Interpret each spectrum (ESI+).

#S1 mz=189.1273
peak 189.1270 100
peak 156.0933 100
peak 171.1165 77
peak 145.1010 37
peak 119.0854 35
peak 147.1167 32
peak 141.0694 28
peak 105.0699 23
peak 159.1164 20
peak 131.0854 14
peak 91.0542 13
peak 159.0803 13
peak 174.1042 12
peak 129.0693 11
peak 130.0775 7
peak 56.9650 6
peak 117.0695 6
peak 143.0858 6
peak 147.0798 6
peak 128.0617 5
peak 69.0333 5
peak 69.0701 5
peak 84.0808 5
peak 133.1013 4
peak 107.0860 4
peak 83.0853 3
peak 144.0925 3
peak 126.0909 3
The ion is C13H17O+. CE 27.5.
Peaks:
- 69.0333: C4H5O+
- 69.0701: C5H9+
- 91.0542: C7H7+ loss of C6H10O
- 105.0699: C8H9+ loss of C5H8O
- 117.0695: C9H9+ loss of C4H8O
- 119.0854: C9H11+ loss of C4H6O
- 129.0693: C10H9+ loss of C3H8O
- 131.0854: C10H11+ loss of C3H6O
- 133.1013: C10H13+ loss of C3H4O
- 141.0694: C11H9+ loss of C2H8O
- 143.0858: C11H11+ loss of C2H6O
- 145.1010: C11H13+ loss of C2H4O
- 147.0798: C10H11O+ loss of C3H6
- 147.1167: C11H15+ loss of C2H2O
- 156.0933: C12H12+•
- 159.0803: C11H11O+ loss of C2H6
- 159.1164: C12H15+ loss of CH2O
- 171.1165: C13H15+ loss of H2O
- 174.1042: C12H14O+•
- 189.1270: precursor

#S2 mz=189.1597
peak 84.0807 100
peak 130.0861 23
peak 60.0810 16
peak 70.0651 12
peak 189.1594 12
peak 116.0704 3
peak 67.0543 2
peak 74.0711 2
Level 2: Nepsilon,nepsilon,nepsilon-trimethyllysine | C9H20N2O2 | [M+H]+ | C[N+](C)(C)CCCCC(N)C(=O)[O-]. Compound class: Carboxylic acids and derivatives. CE 27.5.
Peaks:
- 60.0810: C3H10N+ protonated trimethylamine
- 67.0543: C5H7+
- 84.0807: C5H10N+
- 130.0861: C6H12NO2+ loss of C3H9N
- 189.1594: precursor

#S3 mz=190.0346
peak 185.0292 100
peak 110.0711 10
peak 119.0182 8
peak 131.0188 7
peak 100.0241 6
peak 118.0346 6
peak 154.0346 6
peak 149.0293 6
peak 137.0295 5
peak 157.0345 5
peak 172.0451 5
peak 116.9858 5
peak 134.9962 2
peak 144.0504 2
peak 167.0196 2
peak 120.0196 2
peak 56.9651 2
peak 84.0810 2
Unassigned. CE 27.5.

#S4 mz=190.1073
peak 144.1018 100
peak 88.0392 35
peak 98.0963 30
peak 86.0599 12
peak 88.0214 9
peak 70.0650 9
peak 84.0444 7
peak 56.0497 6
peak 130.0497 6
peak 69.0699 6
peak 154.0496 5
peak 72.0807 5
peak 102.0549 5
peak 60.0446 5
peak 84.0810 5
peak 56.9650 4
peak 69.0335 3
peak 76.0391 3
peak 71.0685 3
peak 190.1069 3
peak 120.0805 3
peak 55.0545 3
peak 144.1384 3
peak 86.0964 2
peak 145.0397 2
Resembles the [M+H]+ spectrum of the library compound (CCC(NC(CO)C(=O)O)C(=O)O, m/z 192.0866); the precursor differs by +CH2 -O. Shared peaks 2, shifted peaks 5. So [M+H]+ of C8H15NO4. Treat the relationship as a lead only. CE 27.5.
Peaks:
- 60.0446: C2H6NO+
- 72.0807: C4H10N+
- 86.0599: C4H8NO+
- 88.0392: C3H6NO2+
- 98.0963: C6H12N+ loss of C2H4O4
- 144.1018: C7H14NO2+ loss of CH2O2
- 190.1069: precursor

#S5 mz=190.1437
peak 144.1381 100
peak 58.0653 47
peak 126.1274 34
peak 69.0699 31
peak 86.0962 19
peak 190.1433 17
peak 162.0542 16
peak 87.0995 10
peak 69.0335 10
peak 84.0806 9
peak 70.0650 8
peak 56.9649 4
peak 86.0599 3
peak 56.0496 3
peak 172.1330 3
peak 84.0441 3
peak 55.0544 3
Ion C9H20NO3+, likely [M+H]+ of C9H19NO3; structure open. Likely class: Carboxylic acids and derivatives. CE 27.5.
Ranked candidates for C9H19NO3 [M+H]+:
- 2-(2-hydroxypropylamino)-3-methylpentanoic acid, CCC(C)C(NCC(C)O)C(=O)O, p=0.18
- 2-(2-hydroxypropylamino)hexanoic acid, CCCCC(NCC(C)O)C(=O)O, p=0.13
- 2-(2-hydroxypropylamino)-4-methylpentanoic acid, CC(C)CC(NCC(C)O)C(=O)O, p=0.04
- none of these, p=0.65
Peaks:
- 58.0653: C3H8N+
- 69.0335: C4H5O+
- 69.0699: C5H9+
- 70.0650: C4H8N+
- 84.0806: C5H10N+
- 86.0962: C5H12N+
- 126.1274: C8H16N+ loss of CH2O2 + H2O
- 144.1381: C8H18NO+ loss of CH2O2
- 190.1433: precursor

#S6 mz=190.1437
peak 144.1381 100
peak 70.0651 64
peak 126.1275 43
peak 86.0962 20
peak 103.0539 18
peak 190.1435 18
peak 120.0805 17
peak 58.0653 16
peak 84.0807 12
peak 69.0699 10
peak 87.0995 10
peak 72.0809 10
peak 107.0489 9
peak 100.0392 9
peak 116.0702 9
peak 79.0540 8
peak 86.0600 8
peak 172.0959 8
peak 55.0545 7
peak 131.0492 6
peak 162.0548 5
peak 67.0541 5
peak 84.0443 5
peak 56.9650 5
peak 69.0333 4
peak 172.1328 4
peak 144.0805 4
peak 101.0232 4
Ion C9H20NO3+, likely [M+H]+ of C9H19NO3; structure open. Likely class: Carboxylic acids and derivatives. CE 27.5.
Peaks:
- 55.0545: C4H7+
- 58.0653: C3H8N+
- 67.0541: C5H7+
- 69.0333: C4H5O+
- 69.0699: C5H9+
- 70.0651: C4H8N+
- 72.0809: C4H10N+
- 79.0540: C6H7+
- 84.0443: C4H6NO+
- 84.0807: C5H10N+
- 86.0600: C4H8NO+
- 86.0962: C5H12N+
- 100.0392: C4H6NO2+ loss of C5H14O
- 101.0232: C4H5O3+ loss of C5H15N
- 103.0539: C8H7+ loss of CH13NO3
- 116.0702: C5H10NO2+ loss of C4H10O
- 120.0805: C8H10N+ loss of CH10O3
- 126.1275: C8H16N+ loss of CH2O2 + H2O
- 144.1381: C8H18NO+ loss of CH2O2
- 172.1328: C9H18NO2+ loss of H2O
- 190.1435: precursor

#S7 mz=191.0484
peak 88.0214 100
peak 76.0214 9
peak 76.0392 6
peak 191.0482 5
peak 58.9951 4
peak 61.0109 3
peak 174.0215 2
Ion C6H11N2O3S+, likely [M+H]+ of C6H10N2O3S; structure open. Likely class: Carboxylic acids and derivatives. CE 27.5.
Ranked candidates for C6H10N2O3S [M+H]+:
- 2-[[(4R)-1,3-thiazolidine-4-carbonyl]amino]acetic acid, O=C(O)CNC(=O)C1CSCN1 (in silico), p=0.19
- none of these, p=0.81
Peaks:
- 76.0214: C2H6NS+
- 76.0392: C2H6NO2+
- 88.0214: C3H6NS+
- 191.0482: precursor

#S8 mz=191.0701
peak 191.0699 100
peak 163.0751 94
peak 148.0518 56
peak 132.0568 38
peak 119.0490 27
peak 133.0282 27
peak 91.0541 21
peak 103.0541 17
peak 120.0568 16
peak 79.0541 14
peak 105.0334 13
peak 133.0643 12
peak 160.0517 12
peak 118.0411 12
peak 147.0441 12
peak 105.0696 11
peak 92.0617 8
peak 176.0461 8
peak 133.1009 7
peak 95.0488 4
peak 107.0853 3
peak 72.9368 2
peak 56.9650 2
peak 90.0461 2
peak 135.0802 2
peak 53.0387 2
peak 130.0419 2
Neutral formula C11H12O4 ([M+H-H2O]+); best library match 3,4-Dimethoxycinnamic acid, SMILES COc1ccc(C=CC(=O)O)cc1OC. Class: Cinnamic acids and derivatives. CE 27.5.
Peaks:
- 79.0541: C6H7+
- 91.0541: C7H7+ benzyl/tropylium
- 95.0488: C6H7O+ loss of C5H4O2
- 103.0541: C8H7+ loss of C3H4O3
- 105.0334: C7H5O+ loss of C4H6O2
- 105.0696: C8H9+ loss of C3H2O3
- 118.0411: C8H6O+•
- 119.0490: C8H7O+ loss of C3H4O2
- 120.0568: C8H8O+•
- 132.0568: C9H8O+•
- 133.0282: C8H5O2+ loss of C3H6O
- 133.0643: C9H9O+ loss of C2H2O2
- 135.0802: C9H11O+ loss of C2O2
- 147.0441: C9H7O2+ coumaroyl acylium
- 148.0518: C9H8O2+•
- 160.0517: C10H8O2+•
- 163.0751: C10H11O2+ loss of CO
- 191.0699: precursor

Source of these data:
Source given for the study: Triticum aestivum
Instrument: Q Exactive
Data set: Reference metabolome of Triticum aestivum, several tissues, redundant spectra removed
